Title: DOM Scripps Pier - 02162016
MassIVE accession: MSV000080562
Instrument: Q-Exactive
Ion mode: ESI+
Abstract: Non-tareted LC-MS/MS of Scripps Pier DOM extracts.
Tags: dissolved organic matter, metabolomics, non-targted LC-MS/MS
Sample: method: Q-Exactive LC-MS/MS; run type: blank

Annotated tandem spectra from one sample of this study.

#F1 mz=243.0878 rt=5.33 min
172.0872 [14] "C10H10N3+ (C2HNO2 lost)"
174.1032 [1]
179.0019 [1]
190.0975 [1]
197.0124 [4]
198.0656 [2] "C11H8N3O+ (CH3NO lost)"
200.0820 [3] "C11H10N3O+ (HNCO lost)"
215.0227 [1]
216.0773 [13] "C11H10N3O2+ (HCN lost)"
218.0916 [1]
243.0879 [100] "precursor"
Result: [M+H]+, C12H10N4O2, c1(C)cc2nc3c(O)nc(O)nc3nc2cc1C, lumichrome [level 2] A positional isomer or stereoisomer could give the same spectrum.

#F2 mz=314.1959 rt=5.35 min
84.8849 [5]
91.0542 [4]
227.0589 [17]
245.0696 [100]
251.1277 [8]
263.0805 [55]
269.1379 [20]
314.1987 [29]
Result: No confident match or formula.

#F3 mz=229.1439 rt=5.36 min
81.0702 [10] "C6H9+"
83.0857 [9] "C6H11+"
91.0545 [5] "C7H7+"
93.0702 [4] "C7H9+"
95.0857 [5] "C7H11+"
97.1013 [10] "C7H13+"
107.0858 [10] "C8H11+"
109.1014 [100] "C8H13+"
119.0858 [13] "C9H11+"
125.0962 [12] "C8H13O+"
137.0962 [9] "C9H13O+ (C3H8O3 lost)"
147.1169 [11] "C11H15+ (CH6O4 lost)"
155.1075 [16] "C9H15O2+ (C3H6O2 lost)"
173.1178 [33] "C9H17O3+ (C3H4O lost)"
189.1128 [5] "C9H17O4+ (C3H4 lost)"
211.1301 [3]
227.0594 [14]
229.1431 [65] "precursor"
Result: C12H21O4+; most likely C12H20O4 as [M+H]+. No structure assigned.

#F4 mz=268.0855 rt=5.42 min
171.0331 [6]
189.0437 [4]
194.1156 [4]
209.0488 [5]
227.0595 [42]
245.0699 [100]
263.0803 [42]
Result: No annotation.

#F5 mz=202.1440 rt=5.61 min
79.0546 [5] "C6H7+"
83.0858 [9] "C6H11+"
93.0701 [4] "C7H9+"
97.1014 [28] "C7H13+"
107.0857 [25] "C8H11+ (C2H9NO3 lost)"
124.1123 [7] "C8H14N+ (C2H6O3 lost)"
125.0963 [46] "C8H13O+ (C2H7NO2 lost)"
135.0807 [23] "C9H11O+ (CH9NO2 lost)"
142.1229 [13] "C8H16NO+ (C2H4O2 lost)"
152.1073 [8] "C9H14NO+ (CH6O2 lost)"
153.0913 [18] "C9H13O2+ (CH7NO lost)"
170.1179 [100] "C9H16NO2+ (CH4O lost)"
Result: The ion is C10H20NO3+.

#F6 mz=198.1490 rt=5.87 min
79.0545 [10] "C6H7+"
81.0702 [14] "C6H9+"
83.0858 [8] "C6H11+"
93.0700 [20] "C7H9+"
95.0856 [11] "C7H11+"
97.0650 [18] "C6H9O+"
100.0758 [10] "C5H10NO+ (C6H10O lost)"
107.0857 [26] "C8H11+ (C3H9NO2 lost)"
109.1013 [8] "C8H13+ (C3H7NO2 lost)"
111.0806 [8] "C7H11O+ (C4H9NO lost)"
111.1170 [11] "C8H15+ (C3H5NO2 lost)"
135.1170 [73] "C10H15+ (CH5NO2 lost)"
152.1436 [62] "C10H18N+ (CH2O2 lost)"
153.1277 [32] "C10H17O+ (CH3NO lost)"
163.1118 [8] "C11H15O+ (H2O + NH3 lost)"
170.1543 [15] "C10H20NO+ (CO lost)"
180.1385 [10] "C11H18NO+ (H2O lost)"
198.1491 [100] "precursor"
Result: The ion is C11H20NO2+.

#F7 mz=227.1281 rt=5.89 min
81.0704 [14] "C6H9+"
83.0493 [27] "C5H7O+"
90.9768 [20]
93.0701 [20] "C7H9+"
107.0857 [15] "C8H11+"
109.1014 [21] "C8H13+"
111.0442 [100] "C6H7O2+"
111.0806 [31] "C7H11O+"
121.1013 [18] "C9H13+"
135.1169 [31] "C10H15+ (C2H4O4 lost)"
145.1016 [20] "C11H13+ (CH6O4 lost)"
153.1277 [69] "C10H17O+ (C2H2O3 lost)"
163.1120 [74] "C11H15O+ (CH2O2 + H2O lost)"
173.0962 [16] "C12H13O+ (3 H2O lost)"
181.1225 [93] "C11H17O2+ (CH2O2 lost)"
191.1068 [55] "C12H15O2+ (2 H2O lost)"
209.1173 [20] "C12H17O3+ (H2O lost)"
227.1281 [39] "precursor"
Result: The ion is C12H19O4+. May be an in-source fragment.

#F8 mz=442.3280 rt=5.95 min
114.0916 [100] "C6H12NO+"
227.1753 [12] "C12H23N2O2+"
228.1601 [34] "C12H22NO3+"
245.1857 [10] "C12H25N2O3+"
340.2606 [8] "C18H34N3O3+"
341.2448 [30] "C18H33N2O4+"
358.2703 [9] "C18H36N3O4+ (C5H8O lost)"
424.3185 [9] "C23H42N3O4+ (H2O lost)"
442.3293 [36] "precursor"
Result: C23H44N3O5+; most likely C23H43N3O5 as [M+H]+. No structure assigned.

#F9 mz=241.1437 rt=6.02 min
81.0700 [18] "C6H9+"
85.0649 [4] "C5H9O+"
93.0702 [9] "C7H9+"
95.0857 [9] "C7H11+"
97.0652 [5] "C6H9O+"
107.0858 [5] "C8H11+"
111.0444 [26] "C6H7O2+"
127.0759 [5] "C7H11O2+"
135.1169 [16] "C10H15+"
139.0755 [27] "C8H11O2+"
145.1015 [11] "C11H13+ (C2H8O4 lost)"
159.1171 [21] "C12H15+ (CH6O4 lost)"
177.1276 [56] "C12H17O+ (CH2O2 + H2O lost)"
187.1115 [21] "C13H15O+ (3 H2O lost)"
195.1384 [39] "C12H19O2+ (CH2O2 lost)"
205.1227 [100] "C13H17O2+ (2 H2O lost)"
223.1332 [54] "C13H19O3+ (H2O lost)"
241.1432 [29] "precursor"
Result: C13H21O4+; most likely C13H20O4 as [M+H]+. No structure assigned.

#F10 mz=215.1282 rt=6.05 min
81.0702 [5] "C6H9+"
91.0544 [16] "C7H7+"
93.0701 [4] "C7H9+"
105.0701 [8] "C8H9+"
107.0857 [9] "C8H11+"
109.1014 [19] "C8H13+"
119.0857 [3]
123.1172 [4] "C9H15+ (C2H4O4 lost)"
133.1014 [87] "C10H13+ (CH6O4 lost)"
143.0858 [5]
151.1120 [50] "C10H15O+ (CH2O2 + H2O lost)"
161.0965 [17]
169.1224 [4]
179.1067 [9]
197.1171 [7]
215.1282 [100] "precursor"
Result: Formula C11H18O4, ion [M+H]+. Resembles 2-Undecenedioic acid (O=C(O)C=CCCCCCCCC(=O)O) but not peak for peak; possibly an isomer.

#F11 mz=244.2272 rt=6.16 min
87.0440 [14] "C4H7O2+"
90.0217 [1]
142.1591 [7] "C9H20N+"
158.1907 [15] "C10H24N+ (C4H6O2 lost)"
181.1214 [2]
226.1793 [2]
244.2271 [100] "precursor"
Result: The ion is C14H30NO2+.

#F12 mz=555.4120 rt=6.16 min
76.9526 [5]
89.0601 [6]
96.0811 [5] "C6H10N+"
114.0916 [100] "C6H12NO+"
209.1653 [8] "C12H21N2O+"
227.1765 [9] "C12H23N2O2+"
228.1595 [75] "C12H22NO3+"
245.1868 [19] "C12H25N2O3+"
322.2480 [7]
340.2603 [7] "C18H34N3O3+"
341.2433 [36] "C18H33N2O4+"
424.3173 [5] "C23H42N3O4+"
453.3464 [9]
454.3306 [19]
537.4058 [8]
555.4135 [71] "precursor"
Result: C29H55N4O6+; most likely C29H54N4O6 as [M+H]+. No structure assigned.
Structure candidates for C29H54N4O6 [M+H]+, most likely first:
CCCCC(=O)NCCCCCC(=O)NCCCCCC(=O)NCCCCCC(=O)NCCCCCC(=O)O (in silico) (0.16)
not listed (0.84)
